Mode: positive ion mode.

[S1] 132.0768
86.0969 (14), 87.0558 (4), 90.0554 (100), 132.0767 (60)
The ion is C4H10N3O2+. Estimated probability 1.00. Observed at 1.6 min.
Annotated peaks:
  90.0554 C3H8NO2+ (loss of CH2N2)
  132.0767 precursor

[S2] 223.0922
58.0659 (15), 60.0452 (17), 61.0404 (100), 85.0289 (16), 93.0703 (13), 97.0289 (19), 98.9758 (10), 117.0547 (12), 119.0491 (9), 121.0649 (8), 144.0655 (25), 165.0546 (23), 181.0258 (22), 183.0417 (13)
Likely formula C7H14N2O6 ([M+H]+, ion C7H15N2O6+). Estimated probability 0.99. Observed at 1.6 min.
Annotated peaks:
  58.0659 C3H8N+
  60.0452 C2H6NO+
  85.0289 C4H5O2+
  97.0289 C5H5O2+
  117.0547 C5H9O3+
  144.0655 C6H10NO3+ (loss of CH5NO3)
Chance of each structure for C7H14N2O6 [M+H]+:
  NC(=O)NC1OC(CO)C(O)C(O)C1O 0.44
  something else 0.56

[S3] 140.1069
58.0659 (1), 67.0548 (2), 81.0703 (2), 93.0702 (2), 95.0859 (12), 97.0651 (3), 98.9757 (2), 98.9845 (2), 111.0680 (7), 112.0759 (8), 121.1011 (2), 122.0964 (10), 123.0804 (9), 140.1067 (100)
The ion is C8H14NO+. Estimated probability 0.99. Observed at 1.9 min.
Annotated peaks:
  58.0659 C3H8N+ (loss of C5H6O)
  67.0548 C5H7+ (loss of C3H7NO)
  81.0703 C6H9+ (loss of C2H5NO)
  93.0702 C7H9+ (loss of CH5NO)
  95.0859 C7H11+ (loss of CH3NO)
  97.0651 C6H9O+ (loss of C2H5N)
  112.0759 C6H10NO+ (loss of C2H4)
  122.0964 C8H12N+ (loss of H2O)
  123.0804 C8H11O+ (loss of NH3)
  140.1067 precursor

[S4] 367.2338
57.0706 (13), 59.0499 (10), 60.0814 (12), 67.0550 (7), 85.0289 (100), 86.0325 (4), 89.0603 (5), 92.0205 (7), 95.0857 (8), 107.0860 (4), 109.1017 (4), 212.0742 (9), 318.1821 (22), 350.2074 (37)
Ion formula probably C18H31N4O4+. Estimated probability 0.60. Observed at 2.0 min.
Annotated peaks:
  57.0706 C4H9+
  59.0499 C3H7O+
  60.0814 C3H10N+
  67.0550 C5H7+
  85.0289 C4H5O2+
  95.0857 C7H11+
  107.0860 C8H11+
  109.1017 C8H13+
  318.1821 C17H24N3O3+ (loss of CH7NO)
  350.2074 C18H28N3O4+ (loss of NH3)

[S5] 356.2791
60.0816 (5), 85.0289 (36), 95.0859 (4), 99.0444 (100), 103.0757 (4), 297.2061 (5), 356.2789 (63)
The ion is C20H38NO4+. Estimated probability 1.00. Observed at 2.2 min.
Annotated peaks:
  60.0816 C3H10N+
  85.0289 C4H5O2+
  99.0444 C5H7O2+
  103.0757 C5H11O2+
  297.2061 C17H29O4+ (loss of C3H9N)
  356.2789 precursor

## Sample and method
Organism: Homo sapiens
MS platform: Q-Exactive MS
Study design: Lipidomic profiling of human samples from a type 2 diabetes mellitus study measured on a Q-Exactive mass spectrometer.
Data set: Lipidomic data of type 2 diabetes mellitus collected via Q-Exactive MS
